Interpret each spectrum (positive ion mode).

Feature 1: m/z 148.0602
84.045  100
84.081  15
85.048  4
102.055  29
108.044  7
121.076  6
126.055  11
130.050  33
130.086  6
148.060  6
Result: Best structure, with high confidence: glutamic acid, NC(CCC(=O)O)C(=O)O (C5H9NO4, [M+H]+). Class: Carboxylic acids and derivatives. (p = 0.90). Retention time: 0.6 min.
Chance of each structure for C5H9NO4 [M+H]+: glutamic acid, NC(CCC(=O)O)C(=O)O 90%; none of these 10%

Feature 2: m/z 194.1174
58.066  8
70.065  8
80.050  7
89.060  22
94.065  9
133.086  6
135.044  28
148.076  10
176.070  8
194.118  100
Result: Ion formula C11H16NO2+; adduct and structure open. (p = 0.99). Retention time: 0.6 min.
Chance of each structure: (3-carboxyphenyl)methyl-trimethylazanium, C[N+](C)(C)Cc1cccc(C(=O)O)c1 as [M]+ 21%; (4-carboxyphenyl)methyl-trimethylazanium, C[N+](C)(C)Cc1ccc(C(=O)O)cc1 as [M]+ 15%; 1,3-Benzodioxolylbutanamine, CCC(N)Cc1ccc2c(c1)OCO2 as [M+H]+ 8%; C[N+](C)(C)Cc1ccc2c(c1)OCO2 as [M]+ (in silico) 3%; none of these 53%

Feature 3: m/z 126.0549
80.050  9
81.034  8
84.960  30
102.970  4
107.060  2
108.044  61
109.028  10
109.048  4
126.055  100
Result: Likely formula C6H7NO2 ([M+H]+, ion C6H8NO2+). Class: Phenols. (p = 0.96). Retention time: 0.6 min.
Chance of each structure for C6H7NO2 [M+H]+: 4-aminobenzene-1,3-diol, Nc1ccc(O)cc1O 11%; 4-Aminocatechol, Nc1ccc(O)c(O)c1 11%; 3-aminobenzene-1,2-diol, Nc1cccc(O)c1O 7%; 2-aminobenzene-1,3-diol, Nc1c(O)cccc1O 5%; aminohydroquinone, Nc1cc(O)ccc1O 4%; none of these 62%

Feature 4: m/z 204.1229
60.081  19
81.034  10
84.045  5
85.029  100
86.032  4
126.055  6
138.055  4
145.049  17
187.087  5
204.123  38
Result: Ion formula C9H18NO4+; adduct and structure open. Class: Carboxylic acids and derivatives. (p = 1.00). Retention time: 0.6 min.

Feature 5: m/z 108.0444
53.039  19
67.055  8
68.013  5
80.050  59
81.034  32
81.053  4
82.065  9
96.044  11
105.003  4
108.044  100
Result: Ion formula C6H6NO+; adduct and structure open. (p = 0.99). Retention time: 0.7 min.
Chance of each structure: 3-amino-4-hydroxycyclohexa-2,5-dien-1-one, NC1=CC(=O)C=CC1O as [M+H-H2O]+ 18%; Pyridine-3-carbaldehyde, O=Cc1cccnc1 as [M+H]+ 5%; none of these 77%

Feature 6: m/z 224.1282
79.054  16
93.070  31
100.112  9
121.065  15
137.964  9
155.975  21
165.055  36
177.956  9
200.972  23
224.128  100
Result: Ion formula C12H18NO3+; adduct and structure open. (p = 1.00). Retention time: 0.7 min.

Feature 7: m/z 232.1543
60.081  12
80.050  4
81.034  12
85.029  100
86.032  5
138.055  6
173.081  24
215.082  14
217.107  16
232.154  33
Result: [M+H]+ of CAR 4:0, C11H21NO4 (rule-based lipid annotation). Retention time: 0.7 min.

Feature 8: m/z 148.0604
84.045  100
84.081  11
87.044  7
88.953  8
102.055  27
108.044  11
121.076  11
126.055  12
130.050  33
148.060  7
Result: Best structure, with high confidence: glutamic acid, NC(CCC(=O)O)C(=O)O (C5H9NO4, [M+H]+). Class: Carboxylic acids and derivatives. (p = 0.91). Retention time: 0.8 min.
Chance of each structure for C5H9NO4 [M+H]+: glutamic acid, NC(CCC(=O)O)C(=O)O 91%; none of these 9%

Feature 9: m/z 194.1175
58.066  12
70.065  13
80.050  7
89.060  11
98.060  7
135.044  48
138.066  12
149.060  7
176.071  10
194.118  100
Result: Ion formula C11H16NO2+; adduct and structure open. (p = 0.93). Retention time: 0.8 min.

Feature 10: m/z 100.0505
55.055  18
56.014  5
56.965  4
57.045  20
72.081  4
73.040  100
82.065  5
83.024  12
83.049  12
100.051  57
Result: Likely formula C3H5N3O ([M+H]+, ion C3H6N3O+). (p = 0.98). Retention time: 0.9 min.
Chance of each structure for C3H5N3O [M+H]+: cyanomethylurea, N#CCNC(N)=O 13%; 5-amino-1H-imidazol-4-ol, Nc1[nH]cnc1O 7%; N=C1OC(=N)C1N (in silico) 6%; 4-amino-1,3-dihydroimidazol-2-one, Nc1c[nH]c(=O)[nH]1 5%; 2,5-dihydro-1H-1,3,5-triazin-6-one, O=C1NC=NCN1 5%; none of these 64%

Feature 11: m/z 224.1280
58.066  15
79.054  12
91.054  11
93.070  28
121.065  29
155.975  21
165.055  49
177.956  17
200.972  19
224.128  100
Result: Ion formula C12H18NO3+; adduct and structure open. (p = 1.00). Retention time: 0.9 min.

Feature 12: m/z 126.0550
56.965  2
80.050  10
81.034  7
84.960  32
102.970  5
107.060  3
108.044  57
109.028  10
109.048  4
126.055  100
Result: Likely formula C6H7NO2 ([M+H]+, ion C6H8NO2+). Class: Phenols. (p = 0.96). Retention time: 1.0 min.
Chance of each structure for C6H7NO2 [M+H]+: 4-aminobenzene-1,3-diol, Nc1ccc(O)cc1O 11%; 4-Aminocatechol, Nc1ccc(O)c(O)c1 11%; 3-aminobenzene-1,2-diol, Nc1cccc(O)c1O 7%; 2-aminobenzene-1,3-diol, Nc1c(O)cccc1O 5%; aminohydroquinone, Nc1cc(O)ccc1O 4%; none of these 62%

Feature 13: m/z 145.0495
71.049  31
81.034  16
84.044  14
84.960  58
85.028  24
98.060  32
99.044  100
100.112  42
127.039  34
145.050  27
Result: Ion formula C6H9O4+; adduct and structure open. (p = 1.00). Retention time: 1.0 min.

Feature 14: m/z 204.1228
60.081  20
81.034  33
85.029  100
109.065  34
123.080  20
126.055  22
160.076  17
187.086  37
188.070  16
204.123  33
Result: Ion formula C9H18NO4+; adduct and structure open. (p = 1.00). Retention time: 1.0 min.

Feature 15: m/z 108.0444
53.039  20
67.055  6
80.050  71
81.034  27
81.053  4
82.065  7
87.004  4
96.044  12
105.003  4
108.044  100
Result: Ion formula C6H6NO+; adduct and structure open. (p = 0.99). Retention time: 1.0 min.
Chance of each structure: 3-amino-4-hydroxycyclohexa-2,5-dien-1-one, NC1=CC(=O)C=CC1O as [M+H-H2O]+ 9%; Pyridine-3-carbaldehyde, O=Cc1cccnc1 as [M+H]+ 5%; none of these 86%

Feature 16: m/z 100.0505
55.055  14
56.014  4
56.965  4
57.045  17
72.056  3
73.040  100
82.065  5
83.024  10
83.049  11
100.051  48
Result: Likely formula C3H5N3O ([M+H]+, ion C3H6N3O+). (p = 0.98). Retention time: 1.0 min.
Chance of each structure for C3H5N3O [M+H]+: cyanomethylurea, N#CCNC(N)=O 13%; 5-amino-1H-imidazol-4-ol, Nc1[nH]cnc1O 7%; N=C1OC(=N)C1N (in silico) 6%; 4-amino-1,3-dihydroimidazol-2-one, Nc1c[nH]c(=O)[nH]1 5%; 2,5-dihydro-1H-1,3,5-triazin-6-one, O=C1NC=NCN1 5%; none of these 64%

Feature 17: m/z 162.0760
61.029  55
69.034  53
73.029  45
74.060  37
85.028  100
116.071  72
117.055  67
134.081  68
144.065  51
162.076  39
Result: Formula only (level 4): ion C6H12NO4+; adduct uncertain. Retention time: 1.1 min.

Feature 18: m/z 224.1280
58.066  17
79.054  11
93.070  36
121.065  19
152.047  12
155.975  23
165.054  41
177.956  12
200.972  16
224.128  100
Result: Ion formula C12H18NO3+; adduct and structure open. (p = 1.00). Retention time: 1.1 min.

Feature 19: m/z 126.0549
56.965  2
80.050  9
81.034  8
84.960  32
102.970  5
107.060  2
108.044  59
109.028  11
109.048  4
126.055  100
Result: Likely formula C6H7NO2 ([M+H]+, ion C6H8NO2+). Class: Phenols. (p = 0.96). Retention time: 1.2 min.
Chance of each structure for C6H7NO2 [M+H]+: 4-aminobenzene-1,3-diol, Nc1ccc(O)cc1O 11%; 4-Aminocatechol, Nc1ccc(O)c(O)c1 11%; 3-aminobenzene-1,2-diol, Nc1cccc(O)c1O 7%; 2-aminobenzene-1,3-diol, Nc1c(O)cccc1O 5%; aminohydroquinone, Nc1cc(O)ccc1O 4%; none of these 62%

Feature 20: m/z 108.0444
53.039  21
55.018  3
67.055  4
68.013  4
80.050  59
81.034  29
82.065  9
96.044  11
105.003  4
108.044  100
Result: Ion formula C6H6NO+; adduct and structure open. (p = 0.99). Retention time: 1.3 min.
Chance of each structure: 3-amino-4-hydroxycyclohexa-2,5-dien-1-one, NC1=CC(=O)C=CC1O as [M+H-H2O]+ 9%; Pyridine-3-carbaldehyde, O=Cc1cccnc1 as [M+H]+ 5%; none of these 86%

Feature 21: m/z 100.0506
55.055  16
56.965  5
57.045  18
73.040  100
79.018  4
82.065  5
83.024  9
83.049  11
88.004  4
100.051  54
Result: Likely formula C3H5N3O ([M+H]+, ion C3H6N3O+). (p = 0.98). Retention time: 1.3 min.
Chance of each structure for C3H5N3O [M+H]+: cyanomethylurea, N#CCNC(N)=O 13%; 5-amino-1H-imidazol-4-ol, Nc1[nH]cnc1O 7%; N=C1OC(=N)C1N (in silico) 6%; 4-amino-1,3-dihydroimidazol-2-one, Nc1c[nH]c(=O)[nH]1 5%; 2,5-dihydro-1H-1,3,5-triazin-6-one, O=C1NC=NCN1 5%; none of these 64%

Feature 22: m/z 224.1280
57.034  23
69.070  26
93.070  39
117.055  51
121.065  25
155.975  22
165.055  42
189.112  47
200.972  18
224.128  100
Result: Ion formula C12H18NO3+; adduct and structure open. (p = 0.96). Retention time: 1.3 min.

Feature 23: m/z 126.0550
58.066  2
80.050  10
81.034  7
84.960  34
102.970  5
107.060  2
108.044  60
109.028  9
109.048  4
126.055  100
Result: Likely formula C6H7NO2 ([M+H]+, ion C6H8NO2+). Class: Phenols. (p = 0.96). Retention time: 1.3 min.
Chance of each structure for C6H7NO2 [M+H]+: 4-aminobenzene-1,3-diol, Nc1ccc(O)cc1O 11%; 4-Aminocatechol, Nc1ccc(O)c(O)c1 11%; 3-aminobenzene-1,2-diol, Nc1cccc(O)c1O 7%; 2-aminobenzene-1,3-diol, Nc1c(O)cccc1O 5%; aminohydroquinone, Nc1cc(O)ccc1O 4%; none of these 62%

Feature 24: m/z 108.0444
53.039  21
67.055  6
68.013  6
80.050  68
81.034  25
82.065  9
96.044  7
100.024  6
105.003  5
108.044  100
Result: Ion formula C6H6NO+; adduct and structure open. (p = 0.99). Retention time: 1.5 min.
Chance of each structure: 3-amino-4-hydroxycyclohexa-2,5-dien-1-one, NC1=CC(=O)C=CC1O as [M+H-H2O]+ 18%; Pyridine-3-carbaldehyde, O=Cc1cccnc1 as [M+H]+ 5%; none of these 77%

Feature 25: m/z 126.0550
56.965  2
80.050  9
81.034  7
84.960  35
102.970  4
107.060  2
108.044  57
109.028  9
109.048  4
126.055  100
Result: Likely formula C6H7NO2 ([M+H]+, ion C6H8NO2+). Class: Phenols. (p = 0.96). Retention time: 1.5 min.
Chance of each structure for C6H7NO2 [M+H]+: 4-aminobenzene-1,3-diol, Nc1ccc(O)cc1O 11%; 4-Aminocatechol, Nc1ccc(O)c(O)c1 11%; 3-aminobenzene-1,2-diol, Nc1cccc(O)c1O 7%; 2-aminobenzene-1,3-diol, Nc1c(O)cccc1O 5%; aminohydroquinone, Nc1cc(O)ccc1O 4%; none of these 62%

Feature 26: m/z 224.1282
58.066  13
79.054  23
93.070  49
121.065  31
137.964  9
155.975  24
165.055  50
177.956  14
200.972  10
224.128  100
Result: Ion formula C12H18NO3+; adduct and structure open. (p = 1.00). Retention time: 1.6 min.

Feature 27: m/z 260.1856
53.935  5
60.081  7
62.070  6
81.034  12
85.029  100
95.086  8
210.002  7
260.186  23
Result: Ion formula C13H26NO4+; adduct and structure open. (p = 0.96). Retention time: 1.7 min.

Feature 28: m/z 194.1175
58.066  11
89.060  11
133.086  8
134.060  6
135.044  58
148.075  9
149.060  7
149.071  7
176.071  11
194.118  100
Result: Ion formula C11H16NO2+; adduct and structure open. (p = 0.99). Retention time: 1.7 min.
Chance of each structure: (3-carboxyphenyl)methyl-trimethylazanium, C[N+](C)(C)Cc1cccc(C(=O)O)c1 as [M]+ 22%; (4-carboxyphenyl)methyl-trimethylazanium, C[N+](C)(C)Cc1ccc(C(=O)O)cc1 as [M]+ 15%; 1,3-Benzodioxolylbutanamine, CCC(N)Cc1ccc2c(c1)OCO2 as [M+H]+ 8%; C[N+](C)(C)Cc1ccc2c(c1)OCO2 as [M]+ (in silico) 3%; none of these 52%

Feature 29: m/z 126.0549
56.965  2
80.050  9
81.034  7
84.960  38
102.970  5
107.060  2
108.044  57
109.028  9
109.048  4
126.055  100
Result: Likely formula C6H7NO2 ([M+H]+, ion C6H8NO2+). Class: Phenols. (p = 0.96). Retention time: 1.7 min.
Chance of each structure for C6H7NO2 [M+H]+: 4-aminobenzene-1,3-diol, Nc1ccc(O)cc1O 11%; 4-Aminocatechol, Nc1ccc(O)c(O)c1 11%; 3-aminobenzene-1,2-diol, Nc1cccc(O)c1O 7%; 2-aminobenzene-1,3-diol, Nc1c(O)cccc1O 5%; aminohydroquinone, Nc1cc(O)ccc1O 4%; none of these 62%

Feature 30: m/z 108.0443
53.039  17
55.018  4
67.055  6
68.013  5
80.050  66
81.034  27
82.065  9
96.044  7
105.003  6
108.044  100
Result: Ion formula C6H6NO+; adduct and structure open. (p = 0.99). Retention time: 1.7 min.
Chance of each structure: 3-amino-4-hydroxycyclohexa-2,5-dien-1-one, NC1=CC(=O)C=CC1O as [M+H-H2O]+ 18%; Pyridine-3-carbaldehyde, O=Cc1cccnc1 as [M+H]+ 5%; none of these 77%

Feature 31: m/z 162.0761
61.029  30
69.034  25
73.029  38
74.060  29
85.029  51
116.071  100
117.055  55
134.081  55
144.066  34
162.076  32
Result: Ion formula C6H12NO4+; adduct and structure open. (p = 1.00). Retention time: 1.8 min.

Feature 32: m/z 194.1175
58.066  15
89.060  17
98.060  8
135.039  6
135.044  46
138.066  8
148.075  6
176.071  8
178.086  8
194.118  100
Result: Ion formula C11H16NO2+; adduct and structure open. (p = 0.94). Retention time: 1.9 min.
Chance of each structure: 4-[2-(prop-2-enylamino)ethyl]benzene-1,2-diol, C=CCNCCc1ccc(O)c(O)c1 as [M+H]+ 6%; isoproterenol, CC(C)NCC(O)c1ccc(O)c(O)c1 as [M+H-H2O]+ 4%; none of these 90%

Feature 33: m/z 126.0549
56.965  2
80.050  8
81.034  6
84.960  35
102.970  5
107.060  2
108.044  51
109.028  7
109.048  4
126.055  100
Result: Likely formula C6H7NO2 ([M+H]+, ion C6H8NO2+). Class: Phenols. (p = 0.96). Retention time: 1.9 min.
Chance of each structure for C6H7NO2 [M+H]+: 4-aminobenzene-1,3-diol, Nc1ccc(O)cc1O 11%; 4-Aminocatechol, Nc1ccc(O)c(O)c1 11%; 3-aminobenzene-1,2-diol, Nc1cccc(O)c1O 7%; 2-aminobenzene-1,3-diol, Nc1c(O)cccc1O 5%; aminohydroquinone, Nc1cc(O)ccc1O 4%; none of these 62%

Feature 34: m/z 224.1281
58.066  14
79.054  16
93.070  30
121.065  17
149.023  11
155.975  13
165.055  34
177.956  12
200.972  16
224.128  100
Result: Ion formula C12H18NO3+; adduct and structure open. (p = 1.00). Retention time: 1.9 min.

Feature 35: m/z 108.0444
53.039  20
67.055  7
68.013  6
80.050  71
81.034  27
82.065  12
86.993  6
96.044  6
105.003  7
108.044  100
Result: Ion formula C6H6NO+; adduct and structure open. (p = 0.99). Retention time: 1.9 min.
Chance of each structure: 3-amino-4-hydroxycyclohexa-2,5-dien-1-one, NC1=CC(=O)C=CC1O as [M+H-H2O]+ 18%; Pyridine-3-carbaldehyde, O=Cc1cccnc1 as [M+H]+ 5%; none of these 77%

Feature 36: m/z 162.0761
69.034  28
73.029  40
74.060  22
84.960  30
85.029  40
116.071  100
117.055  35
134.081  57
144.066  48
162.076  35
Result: Ion formula C6H12NO4+; adduct and structure open. (p = 1.00). Retention time: 2.0 min.

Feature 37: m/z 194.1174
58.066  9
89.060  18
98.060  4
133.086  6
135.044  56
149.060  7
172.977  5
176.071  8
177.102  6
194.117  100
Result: Ion formula C11H16NO2+; adduct and structure open. (p = 0.99). Retention time: 2.0 min.
Chance of each structure: (3-carboxyphenyl)methyl-trimethylazanium, C[N+](C)(C)Cc1cccc(C(=O)O)c1 as [M]+ 22%; (4-carboxyphenyl)methyl-trimethylazanium, C[N+](C)(C)Cc1ccc(C(=O)O)cc1 as [M]+ 15%; 1,3-Benzodioxolylbutanamine, CCC(N)Cc1ccc2c(c1)OCO2 as [M+H]+ 8%; C[N+](C)(C)Cc1ccc2c(c1)OCO2 as [M]+ (in silico) 3%; none of these 52%

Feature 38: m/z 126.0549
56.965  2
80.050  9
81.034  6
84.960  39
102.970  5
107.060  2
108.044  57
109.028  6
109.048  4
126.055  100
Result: Likely formula C6H7NO2 ([M+H]+, ion C6H8NO2+). Class: Phenols. (p = 0.96). Retention time: 2.0 min.
Chance of each structure for C6H7NO2 [M+H]+: 4-aminobenzene-1,3-diol, Nc1ccc(O)cc1O 11%; 4-Aminocatechol, Nc1ccc(O)c(O)c1 11%; 3-aminobenzene-1,2-diol, Nc1cccc(O)c1O 7%; 2-aminobenzene-1,3-diol, Nc1c(O)cccc1O 5%; aminohydroquinone, Nc1cc(O)ccc1O 4%; none of these 62%

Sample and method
Organism: Homo sapiens
Mass spectrometer: Q Exactive
Material: human milk
